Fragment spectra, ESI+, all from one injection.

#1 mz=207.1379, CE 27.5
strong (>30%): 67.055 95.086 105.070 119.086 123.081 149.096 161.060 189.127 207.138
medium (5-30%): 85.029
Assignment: Composition C13H19O2+; not identified further. Confidence 1.00.
Assigned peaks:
  67.055: C5H7+
  85.029: C4H5O2+
  95.086: C7H11+
  105.070: C8H9+
  119.086: C9H11+ (C4H8O2 lost)
  123.081: C8H11O+ (C5H8O lost)
  149.096: C10H13O+ (C3H6O lost)
  189.127: C13H17O+ (H2O lost)
  207.138: C13H19O2+ precursor
Structure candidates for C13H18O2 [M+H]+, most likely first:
  4-Oxo-b-ionone, CC(=O)C=CC1=C(C)C(=O)CCC1(C)C (0.08)
  3,5,5-trimethyl-4-[(E)-3-oxobut-1-enyl]cyclohex-2-en-1-one, CC(=O)C=CC1C(C)=CC(=O)CC1(C)C (0.05)
  other (0.87)

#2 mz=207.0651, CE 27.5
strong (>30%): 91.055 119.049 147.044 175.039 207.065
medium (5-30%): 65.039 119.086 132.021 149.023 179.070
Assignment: Level 2: Sinapic acid | C11H12O5 | [M+H-H2O]+ | COc1cc(C=CC(=O)O)cc(OC)c1O. Compound class: Phenylpropanoids and polyketides / Cinnamic acids and derivatives.
Assigned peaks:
  65.039: C5H5+
  91.055: C7H7+ benzyl/tropylium
  119.049: C8H7O+ (C3H4O3 lost)
  147.044: C9H7O2+ coumaroyl acylium
  149.023: C8H5O3+ (C3H6O lost)
  175.039: C10H7O3+ (CH4O lost)
  179.070: C10H11O3+ (CO lost)
  207.065: C11H11O4+ precursor

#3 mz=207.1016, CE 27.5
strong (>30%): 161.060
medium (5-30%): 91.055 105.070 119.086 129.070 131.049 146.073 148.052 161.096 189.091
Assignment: Composition C12H15O3+; not identified further. Confidence 1.00.
Assigned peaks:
  91.055: C7H7+
  105.070: C8H9+
  119.086: C9H11+ (C3H4O3 lost)
  129.070: C10H9+ (C2H6O3 lost)
  131.049: C9H7O+ (C3H8O2 lost)
  161.060: C10H9O2+ (C2H6O lost)
  161.096: C11H13O+ (CH2O2 lost)
  189.091: C12H13O2+ (H2O lost)

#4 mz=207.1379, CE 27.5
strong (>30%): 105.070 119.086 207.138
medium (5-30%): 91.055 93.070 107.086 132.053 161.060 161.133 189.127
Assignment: Composition C13H19O2+; not identified further. Confidence 1.00.
Assigned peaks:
  91.055: C7H7+
  93.070: C7H9+
  105.070: C8H9+
  107.086: C8H11+
  119.086: C9H11+ (C4H8O2 lost)
  161.133: C12H17+ (CH2O2 lost)
  189.127: C13H17O+ (H2O lost)
  207.138: C13H19O2+ precursor

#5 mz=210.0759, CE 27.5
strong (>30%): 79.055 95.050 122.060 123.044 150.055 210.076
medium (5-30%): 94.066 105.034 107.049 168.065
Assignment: Level 3: related to the [M+H]+ ion of Dioxolide A, NC(=O)C1=CC=C2OC(CO)OC2C1, with +C (+12.0000 Da). (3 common, 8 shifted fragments) Likely C10H11NO4, observed as [M+H]+. Treat the relationship as a lead only.
Assigned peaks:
  79.055: C6H7+
  94.066: C6H8N+
  95.050: C6H7O+
  105.034: C7H5O+
  107.049: C7H7O+
  122.060: C7H8NO+ (C3H4O3 lost)
  123.044: C7H7O2+ (C3H5NO2 lost)
  150.055: C8H8NO2+ (C2H4O2 lost)
  210.076: C10H12NO4+ precursor

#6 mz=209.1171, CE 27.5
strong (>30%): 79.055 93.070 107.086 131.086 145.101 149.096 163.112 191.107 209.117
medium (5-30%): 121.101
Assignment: Composition C12H17O3+; not identified further. Confidence 1.00.
Assigned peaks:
  79.055: C6H7+
  93.070: C7H9+
  107.086: C8H11+
  121.101: C9H13+ (C3H4O3 lost)
  131.086: C10H11+ (C2H6O3 lost)
  145.101: C11H13+ (CH2O2 + H2O lost)
  149.096: C10H13O+ (C2H4O2 lost)
  163.112: C11H15O+ (CH2O2 lost)
  191.107: C12H15O2+ (H2O lost)
  209.117: C12H17O3+ precursor

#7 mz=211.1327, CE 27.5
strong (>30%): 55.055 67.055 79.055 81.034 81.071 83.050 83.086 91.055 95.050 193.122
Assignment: Composition C12H19O3+; not identified further. Confidence 1.00.
Assigned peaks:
  55.055: C4H7+
  67.055: C5H7+
  79.055: C6H7+
  81.034: C5H5O+
  81.071: C6H9+
  83.050: C5H7O+
  83.086: C6H11+
  91.055: C7H7+
  95.050: C6H7O+
  193.122: C12H17O2+ (H2O lost)
Structure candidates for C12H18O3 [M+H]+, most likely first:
  2-furan-octanoic acid, O=C(O)CCCCCCCc1ccco1 (0.47)
  other (0.53)

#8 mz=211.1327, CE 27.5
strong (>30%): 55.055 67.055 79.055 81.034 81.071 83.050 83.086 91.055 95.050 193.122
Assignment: Composition C12H19O3+; not identified further. Confidence 1.00.
Assigned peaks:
  55.055: C4H7+
  67.055: C5H7+
  79.055: C6H7+
  81.034: C5H5O+
  81.071: C6H9+
  83.050: C5H7O+
  83.086: C6H11+
  91.055: C7H7+
  95.050: C6H7O+
  193.122: C12H17O2+ (H2O lost)
Structure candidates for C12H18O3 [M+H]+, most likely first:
  2-furan-octanoic acid, O=C(O)CCCCCCCc1ccco1 (0.47)
  other (0.53)

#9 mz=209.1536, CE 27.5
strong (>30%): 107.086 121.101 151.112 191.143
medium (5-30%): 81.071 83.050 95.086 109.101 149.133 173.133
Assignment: Composition C13H21O2+; not identified further. Confidence 1.00.
Assigned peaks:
  81.071: C6H9+
  83.050: C5H7O+
  95.086: C7H11+
  107.086: C8H11+
  109.101: C8H13+
  121.101: C9H13+ (C4H8O2 lost)
  149.133: C11H17+ (C2H4O2 lost)
  151.112: C10H15O+ (C3H6O lost)
  173.133: C13H17+ (2 H2O lost)
  191.143: C13H19O+ (H2O lost)

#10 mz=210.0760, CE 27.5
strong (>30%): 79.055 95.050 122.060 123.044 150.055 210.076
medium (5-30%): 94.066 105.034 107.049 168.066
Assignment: Composition C10H12NO4+; not identified further. Confidence 1.00.
Assigned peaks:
  79.055: C6H7+
  94.066: C6H8N+
  95.050: C6H7O+
  105.034: C7H5O+
  107.049: C7H7O+
  122.060: C7H8NO+ (C3H4O3 lost)
  123.044: C7H7O2+ (C3H5NO2 lost)
  150.055: C8H8NO2+ (C2H4O2 lost)
  168.066: C8H10NO3+ (C2H2O lost)
  210.076: C10H12NO4+ precursor

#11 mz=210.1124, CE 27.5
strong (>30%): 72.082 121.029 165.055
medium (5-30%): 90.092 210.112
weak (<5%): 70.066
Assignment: Ion C11H16NO3+, likely [M+H]+ of C11H15NO3; structure open. Likely class: Benzene and substituted derivatives. Confidence 0.99.
Assigned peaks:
  72.082: C4H10N+
  90.092: C4H12NO+
  121.029: C7H5O2+ (C4H11NO lost)
  165.055: C9H9O3+ (C2H7N lost)
  210.112: C11H16NO3+ precursor
Structure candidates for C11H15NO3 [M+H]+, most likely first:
  CC(OC(=O)c1ccc(O)cc1)N(C)C (in silico) (0.21)
  1-(dimethylamino)ethyl 2-hydroxybenzoate, CC(OC(=O)c1ccccc1O)N(C)C (0.06)
  other (0.73)

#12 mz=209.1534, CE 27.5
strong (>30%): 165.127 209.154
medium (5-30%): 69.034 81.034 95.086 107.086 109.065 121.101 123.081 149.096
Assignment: Composition C13H21O2+; not identified further. Confidence 1.00.
Assigned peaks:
  69.034: C4H5O+
  81.034: C5H5O+
  95.086: C7H11+
  107.086: C8H11+
  109.065: C7H9O+
  121.101: C9H13+ (C4H8O2 lost)
  123.081: C8H11O+ (C5H10O lost)
  149.096: C10H13O+ (C3H8O lost)
  165.127: C11H17O+ (C2H4O lost)
  209.154: C13H21O2+ precursor

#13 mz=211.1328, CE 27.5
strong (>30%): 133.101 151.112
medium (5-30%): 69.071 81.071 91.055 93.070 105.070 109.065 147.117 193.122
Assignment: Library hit: Jasmonic acid; C12H18O3; [M+H]+; CCC=CCC1C(=O)CCC1CC(=O)O. Class: Lipids and lipid-like molecules > Fatty Acyls.
Assigned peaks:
  69.071: C5H9+ (piece *CC=CCC)
  81.071: C6H9+
  91.055: C7H7+
  93.070: C7H9+
  105.070: C8H9+
  109.065: C7H9O+
  133.101: C10H13+ (C2H6O3 lost)
  147.117: C11H15+ (CH2O2 + H2O lost)
  151.112: C10H15O+ (piece *C1CCC(=O)C1CC=CCC)
  193.122: C12H17O2+ (H2O lost)

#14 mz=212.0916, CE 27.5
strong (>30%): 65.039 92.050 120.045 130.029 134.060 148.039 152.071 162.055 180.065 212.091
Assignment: Ion C10H14NO4+, likely [M+H]+ of C10H13NO4; structure open. Confidence 0.92.
Assigned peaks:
  65.039: C5H5+
  92.050: C6H6N+
  120.045: C7H6NO+ (C3H8O3 lost)
  134.060: C8H8NO+ (C2H6O3 lost)
  148.039: C8H6NO2+ (C2H8O2 lost)
  152.071: C8H10NO2+ (C2H4O2 lost)
  162.055: C9H8NO2+ (CH6O2 lost)
  180.065: C9H10NO3+ (CH4O lost)
  212.091: C10H14NO4+ precursor

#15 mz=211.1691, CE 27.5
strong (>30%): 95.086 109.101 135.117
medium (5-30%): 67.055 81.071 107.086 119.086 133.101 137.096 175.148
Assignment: Composition C13H23O2+; not identified further. Confidence 1.00.
Assigned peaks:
  67.055: C5H7+
  81.071: C6H9+
  95.086: C7H11+
  107.086: C8H11+
  109.101: C8H13+
  133.101: C10H13+ (C3H10O2 lost)
  135.117: C10H15+ (C3H8O2 lost)
  137.096: C9H13O+ (C4H10O lost)
  175.148: C13H19+ (2 H2O lost)

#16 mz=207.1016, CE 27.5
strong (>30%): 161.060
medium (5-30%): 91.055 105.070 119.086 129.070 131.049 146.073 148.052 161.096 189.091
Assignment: Composition C12H15O3+; not identified further. Confidence 1.00.
Assigned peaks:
  91.055: C7H7+
  105.070: C8H9+
  119.086: C9H11+ (C3H4O3 lost)
  129.070: C10H9+ (C2H6O3 lost)
  131.049: C9H7O+ (C3H8O2 lost)
  161.060: C10H9O2+ (C2H6O lost)
  161.096: C11H13O+ (CH2O2 lost)
  189.091: C12H13O2+ (H2O lost)

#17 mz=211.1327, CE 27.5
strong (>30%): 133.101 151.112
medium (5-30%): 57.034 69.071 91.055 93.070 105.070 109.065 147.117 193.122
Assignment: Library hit: Jasmonic acid; C12H18O3; [M+H]+; C1CC(CC(=O)O)C(CC=CCC)C1=O. (Fatty Acyls).
Assigned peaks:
  69.071: C5H9+ (piece *CC=CCC)
  91.055: C7H7+
  93.070: C7H9+
  105.070: C8H9+
  109.065: C7H9O+
  133.101: C10H13+ (C2H6O3 lost)
  147.117: C11H15+ (CH2O2 + H2O lost)
  151.112: C10H15O+ (piece *C1CCC(=O)C1CC=CCC)
  193.122: C12H17O2+ (H2O lost)

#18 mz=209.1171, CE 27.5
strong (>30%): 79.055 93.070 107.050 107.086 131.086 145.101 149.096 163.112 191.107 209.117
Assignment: Composition C12H17O3+; not identified further. Confidence 1.00.
Assigned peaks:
  79.055: C6H7+
  93.070: C7H9+
  107.050: C7H7O+
  107.086: C8H11+
  131.086: C10H11+ (C2H6O3 lost)
  145.101: C11H13+ (CH2O2 + H2O lost)
  149.096: C10H13O+ (C2H4O2 lost)
  163.112: C11H15O+ (CH2O2 lost)
  191.107: C12H15O2+ (H2O lost)
  209.117: C12H17O3+ precursor

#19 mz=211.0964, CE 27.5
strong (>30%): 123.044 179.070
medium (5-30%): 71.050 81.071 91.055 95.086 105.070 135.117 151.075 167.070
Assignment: Composition C11H15O4+; not identified further. Confidence 1.00.
Assigned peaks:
  71.050: C4H7O+
  81.071: C6H9+
  91.055: C7H7+
  95.086: C7H11+
  105.070: C8H9+
  123.044: C7H7O2+ (C4H8O2 lost)
  151.075: C9H11O2+ (C2H4O2 lost)
  167.070: C9H11O3+ (C2H4O lost)
  179.070: C10H11O3+ (CH4O lost)

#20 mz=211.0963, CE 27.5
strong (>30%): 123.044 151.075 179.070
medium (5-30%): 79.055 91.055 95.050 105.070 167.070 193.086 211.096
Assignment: Composition C11H15O4+; not identified further. Confidence 1.00.
Assigned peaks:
  79.055: C6H7+
  91.055: C7H7+
  95.050: C6H7O+
  105.070: C8H9+
  123.044: C7H7O2+ (C4H8O2 lost)
  151.075: C9H11O2+ (C2H4O2 lost)
  167.070: C9H11O3+ (C2H4O lost)
  179.070: C10H11O3+ (CH4O lost)
  193.086: C11H13O3+ (H2O lost)
  211.096: C11H15O4+ precursor

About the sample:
Source given for the study: Cheniella glauca
MS platform: Q Exactive
Study: Reference metabolome of Cheniella glauca, several tissues, redundant spectra removed
